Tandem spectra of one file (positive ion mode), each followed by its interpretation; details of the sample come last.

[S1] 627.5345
91.0544;14 [C7H7+],93.0700;11 [C7H9+],95.0857;39 [C7H11+],97.1013;14 [C7H13+],105.0700;20 [C8H9+],109.1013;25 [C8H13+],117.0700;10 [C9H9+],119.0856;18 [C9H11+],123.1169;14 [C9H15+],131.0855;15 [C10H11+],133.1012;16 [C10H13+],145.1013;10 [C11H13+],147.1169;11 [C11H15+],157.1012;10 [C12H13+],171.1166;10 [C13H15+],189.1637;11 [C14H21+],203.1793;15 [C15H23+],269.2265;32 [C20H29+],287.2370;36 [C20H31O+],341.3051;91 [C21H41O3+],395.3159;10 [C24H43O4+],627.5341;100 [precursor]
-> Likely formula C41H72O5 ([M+H-H2O]+, ion C41H71O4+). Retention 3635 s.

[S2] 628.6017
93.0701;2,95.0857;6 [C7H11+],109.1013;4,121.1014;4,123.1169;2,135.1168;3,250.2530;12 [C17H32N+],251.2563;8,252.2688;11 [C17H34N+],253.2722;6,262.2532;100 [C18H32N+],263.2566;58,264.2688;89 [C18H34N+],265.2721;56,280.2636;21 [C18H34NO+],281.2670;12,282.2794;20 [C18H36NO+],283.2825;12,610.5915;4,611.5951;8,628.6024;9 [precursor]
-> Cer 42:3;O2, C42H79NO3, [M+H-H2O]+; ceramide by its class-specific fragments. Only the total of carbons and double bonds is known. Retention 3663 s.

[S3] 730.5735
95.0858;5 [C7H11+],97.1014;4,109.1013;4 [C8H13+],111.1168;2,121.1013;4 [C9H13+],135.1169;4 [C10H15+],149.1327;3,184.0732;11 [C5H15NO4P+],265.2528;3,266.2845;6 [C18H36N+],293.2840;2,294.3156;9 [C20H40N+],339.2896;100 [C21H39O3+],364.2610;10 [C18H39NO4P+],367.3208;65 [C23H43O3+],392.2923;17 [C20H43NO4P+]
-> The ion is C41H81NO7P+. Class: Glycerophospholipids. Retention 3668 s.

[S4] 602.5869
250.2529;12 [C17H32N+],262.2530;100 [C18H32N+],264.2686;3,280.2635;20 [C18H34NO+],340.3575;2
-> The ion is C40H76NO2+. Retention 3671 s.

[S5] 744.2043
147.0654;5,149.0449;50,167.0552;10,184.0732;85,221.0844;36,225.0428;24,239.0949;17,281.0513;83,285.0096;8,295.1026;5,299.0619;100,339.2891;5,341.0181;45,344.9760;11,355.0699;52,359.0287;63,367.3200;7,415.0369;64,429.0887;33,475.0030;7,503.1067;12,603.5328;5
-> Unknown. Retention 3706 s.

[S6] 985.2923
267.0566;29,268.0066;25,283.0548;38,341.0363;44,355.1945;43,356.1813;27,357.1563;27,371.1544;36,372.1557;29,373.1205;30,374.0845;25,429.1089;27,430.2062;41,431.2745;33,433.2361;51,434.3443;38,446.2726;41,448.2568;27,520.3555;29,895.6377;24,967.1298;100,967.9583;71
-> Not annotated. Retention 3724 s.

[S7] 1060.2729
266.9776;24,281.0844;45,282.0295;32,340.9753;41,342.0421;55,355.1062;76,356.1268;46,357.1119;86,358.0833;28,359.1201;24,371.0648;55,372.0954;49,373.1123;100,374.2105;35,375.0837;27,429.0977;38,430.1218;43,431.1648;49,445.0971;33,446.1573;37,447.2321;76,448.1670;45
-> No confident match or formula. Retention 3743 s.

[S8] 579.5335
95.0858;91 [C7H11+],97.1014;35 [C7H13+],99.0806;2,109.1014;63 [C8H13+],111.1170;16 [C8H15+],123.1169;35 [C9H15+],125.1327;5 [C9H17+],137.1327;16 [C10H17+],151.1482;7 [C11H19+],165.1639;4 [C12H21+],221.2267;3,239.2371;16 [C16H31O+],249.2579;3,267.2685;10 [C18H35O+],579.5347;100 [precursor]
-> The ion is C37H71O4+. Retention 3746 s.

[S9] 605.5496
93.0701;18 [C7H9+],95.0857;100 [C7H11+],97.0650;3,97.1014;45 [C7H13+],99.0807;3,107.0857;15 [C8H11+],109.1014;67 [C8H13+],111.0807;3,111.1170;18 [C8H15+],121.1013;38 [C9H13+],123.1169;25 [C9H15+],125.0961;2,135.1169;30 [C10H15+],137.1325;8 [C10H17+],139.1119;3,149.1326;14 [C11H17+],151.1483;4 [C11H19+],163.1479;4 [C12H19+],165.1641;4,247.2426;4 [C18H31+],265.2534;7 [C18H33O+],605.5494;9 [precursor]
-> Likely formula C39H74O5 ([M+H-H2O]+, ion C39H73O4+). Retention 3756 s.

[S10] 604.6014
252.2688;13 [C17H34N+],264.2689;100 [C18H34N+],282.2796;19 [C18H36NO+],340.3576;2
-> Cer 18:1;O2/22:0, C40H79NO3, [M+H-H2O]+; ceramide by its class-specific fragments. Double-bond positions are not determined. Retention 3779 s.

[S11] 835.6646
146.9820;18 [C2H5NaO4P+],184.0735;7,613.6120;3,631.6257;2,652.6008;49,653.6050;100,776.5927;14 [C44H84NNaO6P+ loss of C3H9N],777.5974;35
-> Lipid SM 42:2;O2 (C47H93N2O6P, [M+Na]+); chains and positions are not fixed. Retention 3818 s.

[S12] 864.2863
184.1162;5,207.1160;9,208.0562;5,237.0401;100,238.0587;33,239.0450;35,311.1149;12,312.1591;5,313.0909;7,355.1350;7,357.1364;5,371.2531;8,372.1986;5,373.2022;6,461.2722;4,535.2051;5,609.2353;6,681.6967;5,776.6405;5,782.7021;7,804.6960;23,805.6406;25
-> Unknown. Retention 3819 s.

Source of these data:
Sample origin: Mus musculus
Acquired on: LTQ Orbitrap Velos Pro
Preparation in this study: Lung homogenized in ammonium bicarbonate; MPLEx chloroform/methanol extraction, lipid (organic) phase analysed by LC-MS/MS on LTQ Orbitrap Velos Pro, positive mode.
Sample: material: lung; method: lipidomics LC-MS/MS positive mode, LTQ Orbitrap Velos Pro; time: 4 days
Study: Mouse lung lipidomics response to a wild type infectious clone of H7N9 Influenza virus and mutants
